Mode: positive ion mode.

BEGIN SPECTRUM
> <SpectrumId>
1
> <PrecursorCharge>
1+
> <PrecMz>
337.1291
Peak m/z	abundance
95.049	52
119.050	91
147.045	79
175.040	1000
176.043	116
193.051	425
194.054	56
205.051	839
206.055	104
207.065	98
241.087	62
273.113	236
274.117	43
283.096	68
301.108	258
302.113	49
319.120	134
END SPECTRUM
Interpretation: Ion C17H21O7+, likely [M+H]+ of C17H20O7; structure open. (p = 0.95). Elutes at 3.7 min.
Peak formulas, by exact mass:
- 319.120 C17H19O6+ loss of H2O
- 301.108 C17H17O5+ loss of 2 H2O
- 273.113 C16H17O4+ loss of CH2O2 + H2O
- 241.087 C15H13O3+ loss of C2H8O4
- 207.065 C11H11O4+ loss of C6H10O3
- 205.051 C11H9O4+ loss of C6H12O3
- 193.051 C10H9O4+ loss of C7H12O3
- 175.040 C10H7O3+ loss of C7H14O4
- 147.045 C9H7O2+ loss of C8H14O5
- 119.050 C8H7O+
- 95.049 C6H7O+

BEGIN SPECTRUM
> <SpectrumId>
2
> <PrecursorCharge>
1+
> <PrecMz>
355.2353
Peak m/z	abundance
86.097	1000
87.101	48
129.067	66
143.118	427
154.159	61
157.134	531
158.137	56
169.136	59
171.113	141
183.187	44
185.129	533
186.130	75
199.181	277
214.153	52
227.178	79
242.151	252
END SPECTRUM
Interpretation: Ion C17H31N4O4+, likely [M+H]+ of C17H30N4O4; structure open. Class: Carboxylic acids and derivatives. (p = 0.98). Elutes at 3.8 min.
Peak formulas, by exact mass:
- 242.151 C11H20N3O3+ loss of C6H11NO
- 227.178 C12H23N2O2+ loss of C5H8N2O2
- 199.181 C11H23N2O+ loss of C6H8N2O3
- 186.130 C13H16N+ loss of C4H15N3O4
- 185.129 C9H17N2O2+ loss of C8H14N2O2
- 183.187 C11H23N2+ loss of C6H8N2O4
- 171.113 C8H15N2O2+ loss of C9H16N2O2
- 157.134 C8H17N2O+ loss of C9H14N2O3
- 154.159 C10H20N+
- 143.118 C7H15N2O+
- 129.067 C5H9N2O2+
- 86.097 C5H12N+

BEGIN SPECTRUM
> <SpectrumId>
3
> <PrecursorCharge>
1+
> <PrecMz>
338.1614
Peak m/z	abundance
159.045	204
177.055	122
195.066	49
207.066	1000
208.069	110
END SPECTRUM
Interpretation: Neutral formula C17H20O6 ([M+NH4]+); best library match mycophenolic acid, SMILES COc1c(C)c2c(c(O)c1CC=C(C)CCC(=O)O)C(=O)OC2. Compound class: Organoheterocyclic compounds / Isocoumarans. Elutes at 4.0 min.
Peak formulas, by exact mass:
- 207.066 C11H11O4+ (*Cc1c(O)c2c(c(C)c1OC)COC2=O)
- 195.066 C10H11O4+ (*c1c(O)c2c(c(C)c1OC)COC2=O)
- 177.055 C10H9O3+ loss of C7H15NO3
- 159.045 C10H7O2+ loss of C7H17NO4

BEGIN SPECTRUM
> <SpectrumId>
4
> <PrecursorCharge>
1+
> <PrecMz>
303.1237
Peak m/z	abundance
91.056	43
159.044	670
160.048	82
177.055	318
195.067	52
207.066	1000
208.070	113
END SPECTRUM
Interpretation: The ion is C17H19O5+. Class: Isocoumarans. (p = 1.00). Elutes at 4.0 min.
Peak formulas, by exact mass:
- 207.066 C11H11O4+ loss of C6H8O
- 195.067 C10H11O4+ loss of C7H8O
- 177.055 C10H9O3+ loss of C7H10O2
- 159.044 C10H7O2+ loss of C7H12O3

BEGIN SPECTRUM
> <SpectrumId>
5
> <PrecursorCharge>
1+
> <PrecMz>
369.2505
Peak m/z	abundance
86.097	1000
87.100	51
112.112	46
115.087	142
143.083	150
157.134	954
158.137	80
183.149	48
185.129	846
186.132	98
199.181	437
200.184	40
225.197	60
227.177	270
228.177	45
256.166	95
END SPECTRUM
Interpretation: The ion is C18H33N4O4+. Class: Carboxylic acids and derivatives. (p = 0.97). Elutes at 4.0 min.
Peak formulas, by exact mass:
- 256.166 C12H22N3O3+ loss of C6H11NO
- 227.177 C12H23N2O2+ loss of C6H10N2O2
- 225.197 C13H25N2O+ loss of C5H8N2O3
- 199.181 C11H23N2O+ loss of C7H10N2O3
- 185.129 C9H17N2O2+ loss of C9H16N2O2
- 157.134 C8H17N2O+
- 143.083 C6H11N2O2+
- 115.087 C5H11N2O+
- 112.112 C7H14N+
- 86.097 C5H12N+

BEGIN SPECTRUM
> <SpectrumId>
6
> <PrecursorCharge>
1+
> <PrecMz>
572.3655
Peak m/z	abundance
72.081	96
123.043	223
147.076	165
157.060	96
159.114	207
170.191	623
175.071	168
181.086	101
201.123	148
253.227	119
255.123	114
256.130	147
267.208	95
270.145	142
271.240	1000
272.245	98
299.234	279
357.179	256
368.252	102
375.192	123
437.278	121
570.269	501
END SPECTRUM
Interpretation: Ion C27H50N5O8+, likely [M+H]+ of C27H49N5O8; structure open. (p = 0.92). Elutes at 4.2 min.
Peak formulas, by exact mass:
- 437.278 C22H37N4O5+ loss of C5H13NO3
- 368.252 C14H34N5O6+
- 357.179 C15H25N4O6+
- 299.234 C16H31N2O3+
- 271.240 C15H31N2O2+
- 270.145 C12H20N3O4+
- 267.208 C15H27N2O2+
- 256.130 C11H18N3O4+
- 181.086 C8H11N3O2+•
- 170.191 C11H24N+
- 159.114 C7H15N2O2+
- 72.081 C4H10N+

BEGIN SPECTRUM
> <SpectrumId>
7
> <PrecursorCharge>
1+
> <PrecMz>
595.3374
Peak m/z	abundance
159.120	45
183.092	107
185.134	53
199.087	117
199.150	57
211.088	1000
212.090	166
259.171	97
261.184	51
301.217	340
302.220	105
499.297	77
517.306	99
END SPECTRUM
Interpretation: The ion is C34H47N2O7+. (p = 0.99). Elutes at 4.3 min.
Peak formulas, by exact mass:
- 499.297 C32H39N2O3+ loss of C2H8O4
- 301.217 C20H29O2+
- 261.184 C12H25N2O4+
- 259.171 C17H23O2+
- 211.088 C13H11N2O+
- 199.150 C15H19+
- 199.087 C12H11N2O+
- 185.134 C14H17+
- 183.092 C12H11N2+

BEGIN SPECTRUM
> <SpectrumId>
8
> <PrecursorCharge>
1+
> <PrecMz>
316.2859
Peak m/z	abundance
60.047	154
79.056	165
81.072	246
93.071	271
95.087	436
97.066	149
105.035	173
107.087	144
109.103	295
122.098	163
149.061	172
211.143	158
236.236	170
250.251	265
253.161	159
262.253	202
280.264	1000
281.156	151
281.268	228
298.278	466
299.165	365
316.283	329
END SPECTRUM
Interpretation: The ion is C18H38NO3+. (p = 0.94). Elutes at 4.3 min.
Peak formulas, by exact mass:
- 316.283 precursor
- 298.278 C18H36NO2+ loss of H2O
- 280.264 C18H34NO+ loss of 2 H2O
- 262.253 C18H32N+ loss of 3 H2O
- 109.103 C8H13+
- 107.087 C8H11+
- 97.066 C6H9O+
- 95.087 C7H11+
- 93.071 C7H9+

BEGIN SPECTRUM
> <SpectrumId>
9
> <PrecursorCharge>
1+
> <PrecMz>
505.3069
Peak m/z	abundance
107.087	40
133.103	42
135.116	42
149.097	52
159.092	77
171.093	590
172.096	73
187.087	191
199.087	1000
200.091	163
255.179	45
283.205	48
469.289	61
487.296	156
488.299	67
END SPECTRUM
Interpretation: Ion C31H41N2O4+, likely [M+H]+ of C31H40N2O4; structure open. (p = 0.89). Elutes at 4.3 min.
Peak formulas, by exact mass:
- 487.296 C31H39N2O3+ loss of H2O
- 469.289 C31H37N2O2+ loss of 2 H2O
- 283.205 C15H27N2O3+
- 199.087 C12H11N2O+
- 187.087 C11H11N2O+
- 171.093 C11H11N2+
- 159.092 C10H11N2+
- 149.097 C10H13O+
- 133.103 C10H13+
- 107.087 C8H11+

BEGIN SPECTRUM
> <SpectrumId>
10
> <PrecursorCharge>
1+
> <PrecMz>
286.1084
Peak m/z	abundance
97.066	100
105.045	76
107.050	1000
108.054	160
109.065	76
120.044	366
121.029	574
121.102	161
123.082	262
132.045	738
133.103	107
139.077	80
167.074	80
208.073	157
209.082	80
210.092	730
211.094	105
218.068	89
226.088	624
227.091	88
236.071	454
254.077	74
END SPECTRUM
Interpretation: Ion C16H16NO4+, likely [M+H]+ of C16H15NO4; structure open. (p = 0.85). Elutes at 4.4 min.
Ranked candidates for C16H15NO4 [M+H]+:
- 2-[(1-oxo-2-phenoxyethyl)amino]benzoic acid methyl ester, COC(=O)c1ccccc1NC(=O)COc1ccccc1 32%
- COC(=O)c1ccccc1NCC(=O)c1ccc(O)cc1 (in silico) 5%
- none of these 63%
Peak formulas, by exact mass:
- 236.071 C15H10NO2+ loss of CH6O2
- 226.088 C14H12NO2+ loss of C2H4O2
- 210.092 C14H12NO+ loss of C2H4O3
- 208.073 C11H12O4+•
- 139.077 C8H11O2+ loss of C8H5NO2
- 132.045 C8H6NO+ loss of C8H10O3
- 123.082 C8H11O+ loss of C8H5NO3
- 121.029 C7H5O2+ loss of C9H11NO2
- 120.044 C7H6NO+ loss of C9H10O3
- 109.065 C7H9O+ loss of C9H7NO3
- 107.050 C7H7O+ loss of C9H9NO3
- 97.066 C6H9O+ loss of C10H7NO3

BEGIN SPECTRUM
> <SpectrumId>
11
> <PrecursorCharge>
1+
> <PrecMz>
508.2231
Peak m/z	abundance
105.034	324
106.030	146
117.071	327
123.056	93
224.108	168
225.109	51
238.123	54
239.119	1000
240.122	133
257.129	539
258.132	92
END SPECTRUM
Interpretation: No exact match. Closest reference: Asperphenamate, O=C(NC(COC(=O)C(Cc1ccccc1)NC(=O)c1ccccc1)Cc1ccccc1)c1ccccc1 ([M+H]+ 507.2278), shifted by +0.9952 (+N -CH). Likely C31H29N3O4, observed as [M+H]+. Elutes at 4.4 min.
Peak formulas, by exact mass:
- 257.129 C15H17N2O2+
- 239.119 C15H15N2O+
- 238.123 C16H16NO+
- 224.108 C15H14NO+
- 123.056 C6H7N2O+
- 117.071 C9H9+
- 106.030 C6H4NO+
- 105.034 C7H5O+

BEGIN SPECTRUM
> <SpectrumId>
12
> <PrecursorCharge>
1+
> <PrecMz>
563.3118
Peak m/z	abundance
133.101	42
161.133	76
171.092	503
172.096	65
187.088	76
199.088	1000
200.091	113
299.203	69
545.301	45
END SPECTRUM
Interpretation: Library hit: Teraspiridole A; C33H42N2O6; [M+H]+; CC(=O)OC1CC2C(C)(C)OC(=O)C=CC2(C)C2CCC3(C)OC4(CC3C12C)c1ccccc1N1C(=O)C(C)NC14. Compound class: Organoheterocyclic compounds / Naphthofurans. Elutes at 4.5 min.
Peak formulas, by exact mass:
- 545.301 C33H41N2O5+ loss of H2O
- 299.203 C20H27O2+
- 199.088 C12H11N2O+
- 187.088 C11H11N2O+
- 171.092 C11H11N2+
- 161.133 C12H17+
- 133.101 C10H13+

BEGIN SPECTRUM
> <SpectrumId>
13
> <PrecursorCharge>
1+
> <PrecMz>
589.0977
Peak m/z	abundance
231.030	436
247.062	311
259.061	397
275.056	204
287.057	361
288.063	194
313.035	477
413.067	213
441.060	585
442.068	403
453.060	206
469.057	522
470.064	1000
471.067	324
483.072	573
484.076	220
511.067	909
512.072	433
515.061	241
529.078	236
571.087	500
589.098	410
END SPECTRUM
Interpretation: The ion is C30H21O13+. Class: Naphthopyrans. (p = 0.99). Elutes at 4.6 min.
Peak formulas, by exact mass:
- 589.098 precursor
- 571.087 C30H19O12+ loss of H2O
- 529.078 C28H17O11+ loss of C2H4O2
- 515.061 C27H15O11+ loss of C3H6O2
- 511.067 C28H15O10+ loss of C2H6O3
- 483.072 C27H15O9+ loss of C3H6O4
- 470.064 C26H14O9+•
- 442.068 C25H14O8+•
- 441.060 C25H13O8+ loss of C5H8O5
- 413.067 C24H13O7+ loss of C6H8O6
- 313.035 C16H9O7+
- 288.063 C15H12O6+•
- 287.057 C15H11O6+
- 275.056 C14H11O6+
- 259.061 C14H11O5+
- 247.062 C13H11O5+
- 231.030 C12H7O5+

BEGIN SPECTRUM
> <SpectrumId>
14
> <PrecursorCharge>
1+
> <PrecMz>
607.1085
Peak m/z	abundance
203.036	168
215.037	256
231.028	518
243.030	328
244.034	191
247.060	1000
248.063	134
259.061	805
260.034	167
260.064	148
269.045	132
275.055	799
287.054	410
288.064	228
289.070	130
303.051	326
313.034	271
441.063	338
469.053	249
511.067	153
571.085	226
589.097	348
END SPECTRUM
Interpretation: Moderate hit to Xanthoepocin 130120, COC12OC1(C13OC1(OC)C(=O)c1cc4cc(C)oc(=O)c4c(O)c1C3O)C(O)c1c(cc3cc(C)oc(=O)c3c1O)C2=O; C30H22O14 as [M+H]+. The formula is firmer than the structure. Compound class: Organoheterocyclic compounds > Naphthopyrans. Elutes at 4.6 min.
Peak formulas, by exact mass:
- 511.067 C28H15O10+ loss of C2H8O4
- 313.034 C16H9O7+
- 303.051 C15H11O7+
- 275.055 C14H11O6+
- 269.045 C15H9O5+
- 259.061 C14H11O5+
- 247.060 C13H11O5+
- 243.030 C13H7O5+

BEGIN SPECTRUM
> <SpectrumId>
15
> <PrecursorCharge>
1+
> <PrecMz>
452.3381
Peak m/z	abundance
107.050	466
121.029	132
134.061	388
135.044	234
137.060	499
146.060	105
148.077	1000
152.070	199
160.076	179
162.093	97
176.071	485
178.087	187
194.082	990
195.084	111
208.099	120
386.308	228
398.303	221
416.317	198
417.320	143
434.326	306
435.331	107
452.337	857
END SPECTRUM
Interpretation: Tentative composition C26H46NO5+. (p = 0.89). Elutes at 4.7 min.
Peak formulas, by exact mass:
- 452.337 precursor
- 416.317 C26H42NO3+ loss of 2 H2O
- 386.308 C25H40NO2+ loss of CH6O3
- 208.099 C11H14NO3+
- 194.082 C10H12NO3+
- 178.087 C10H12NO2+
- 176.071 C10H10NO2+
- 162.093 C10H12NO+
- 160.076 C10H10NO+
- 148.077 C9H10NO+
- 146.060 C9H8NO+
- 137.060 C8H9O2+
- 135.044 C8H7O2+
- 134.061 C8H8NO+
- 121.029 C7H5O2+
- 107.050 C7H7O+

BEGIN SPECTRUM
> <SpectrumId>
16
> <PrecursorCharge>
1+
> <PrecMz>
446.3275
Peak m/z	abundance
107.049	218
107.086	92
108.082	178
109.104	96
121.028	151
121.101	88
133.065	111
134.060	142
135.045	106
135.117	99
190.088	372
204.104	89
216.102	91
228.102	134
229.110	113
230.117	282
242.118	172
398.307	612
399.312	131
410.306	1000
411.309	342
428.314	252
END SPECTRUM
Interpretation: The ion is C27H44NO4+. (p = 0.99). Elutes at 4.8 min.
Peak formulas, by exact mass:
- 410.306 C27H40NO2+ loss of 2 H2O
- 398.307 C26H40NO2+ loss of CH4O2
- 242.118 C15H16NO2+
- 229.110 C14H15NO2+•
- 204.104 C12H14NO2+
- 190.088 C11H12NO2+
- 135.117 C10H15+
- 135.045 C8H7O2+
- 134.060 C8H8NO+
- 133.065 C9H9O+
- 121.101 C9H13+
- 121.028 C7H5O2+
- 108.082 C7H10N+
- 107.086 C8H11+
- 107.049 C7H7O+

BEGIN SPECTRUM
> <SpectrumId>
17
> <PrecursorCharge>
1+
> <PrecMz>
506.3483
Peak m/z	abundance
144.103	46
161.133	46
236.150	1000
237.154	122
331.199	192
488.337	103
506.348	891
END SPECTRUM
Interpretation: Level 3: LDGTS 19:5 | C29H47NO6 | [M+H]+. The chain is known only by its carbons and double bonds. Elutes at 4.9 min.
Peak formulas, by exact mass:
- 506.348 precursor
- 488.337 C29H46NO5+ loss of H2O
- 236.150 C10H22NO5+
- 161.133 C12H17+
- 144.103 C7H14NO2+

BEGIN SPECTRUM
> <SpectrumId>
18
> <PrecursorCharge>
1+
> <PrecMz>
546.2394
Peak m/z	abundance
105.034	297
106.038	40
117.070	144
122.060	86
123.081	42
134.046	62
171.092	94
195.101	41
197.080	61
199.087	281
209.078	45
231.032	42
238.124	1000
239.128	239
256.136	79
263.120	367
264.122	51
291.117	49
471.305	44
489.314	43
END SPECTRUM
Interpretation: Ion C34H32N3O4+, likely [M+H]+ of C34H31N3O4; structure open. (p = 0.92). Elutes at 4.9 min.
Ranked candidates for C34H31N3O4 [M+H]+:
- O=C(NC(COC(=O)C(Cc1c[nH]c2ccccc12)NC(=O)c1ccccc1)Cc1ccccc1)c1ccccc1 (in silico) 21%
- none of these 79%
Peak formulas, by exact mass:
- 291.117 C18H15N2O2+
- 263.120 C17H15N2O+
- 256.136 C16H18NO2+
- 238.124 C16H16NO+
- 199.087 C12H11N2O+
- 171.092 C11H11N2+
- 134.046 C4H8NO4+
- 123.081 C8H11O+
- 122.060 C7H8NO+
- 117.070 C9H9+
- 105.034 C7H5O+

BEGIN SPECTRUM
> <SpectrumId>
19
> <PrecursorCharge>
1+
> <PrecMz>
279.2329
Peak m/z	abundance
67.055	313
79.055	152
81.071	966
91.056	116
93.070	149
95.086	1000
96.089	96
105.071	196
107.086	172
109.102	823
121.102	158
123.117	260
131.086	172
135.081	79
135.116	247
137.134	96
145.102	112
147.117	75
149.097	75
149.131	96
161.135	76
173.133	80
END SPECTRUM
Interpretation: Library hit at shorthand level: FA 18:3 | C18H30O2 | [M+H]+. Belongs to fatty acid. Elutes at 4.9 min.
Peak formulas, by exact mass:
- 149.097 C10H13O+ loss of C8H18O
- 147.117 C11H15+ loss of C7H16O2
- 145.102 C11H13+ loss of C7H18O2
- 137.134 C10H17+ loss of C8H14O2
- 131.086 C10H11+ loss of C8H20O2
- 123.117 C9H15+ loss of C9H16O2
- 121.102 C9H13+ loss of C9H18O2
- 109.102 C8H13+ loss of C10H18O2
- 107.086 C8H11+ loss of C10H20O2
- 105.071 C8H9+ loss of C10H22O2
- 95.086 C7H11+ loss of C11H20O2
- 93.070 C7H9+ loss of C11H22O2
- 91.056 C7H7+ loss of C11H24O2
- 81.071 C6H9+ loss of C12H22O2
- 79.055 C6H7+
- 67.055 C5H7+

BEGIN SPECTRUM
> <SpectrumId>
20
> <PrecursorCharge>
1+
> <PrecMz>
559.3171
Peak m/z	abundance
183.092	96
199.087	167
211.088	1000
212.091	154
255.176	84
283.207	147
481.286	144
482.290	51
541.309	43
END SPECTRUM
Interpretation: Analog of Teraspiridole D 130092 (CC(=O)OC1CC2C(C)(C)OC(=O)CCC2(C)C2CCC3(C)OC4(CC3C12C)c1ccccc1N1C(=O)C2(CC2)NC14); mass difference -18.0106, -H2O. That gives C34H43N2O5+. Probably water lost: an anhydro form, or an in-source dehydration ion of the same compound; the site is not known. The formula is firmer than the structure. Elutes at 4.9 min.
Peak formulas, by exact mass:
- 541.309 C34H41N2O4+ loss of H2O
- 481.286 C32H37N2O2+ loss of C2H6O3
- 283.207 C20H27O+
- 255.176 C18H23O+
- 211.088 C13H11N2O+
- 199.087 C12H11N2O+
- 183.092 C12H11N2+

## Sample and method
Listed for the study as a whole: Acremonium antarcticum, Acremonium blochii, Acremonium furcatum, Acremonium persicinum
Instrument: impact HD
Preparation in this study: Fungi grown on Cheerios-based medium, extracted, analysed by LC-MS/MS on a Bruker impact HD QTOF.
Medium: Cheerios-based medium
Method: LC-MS/MS, Bruker impact HD
Title: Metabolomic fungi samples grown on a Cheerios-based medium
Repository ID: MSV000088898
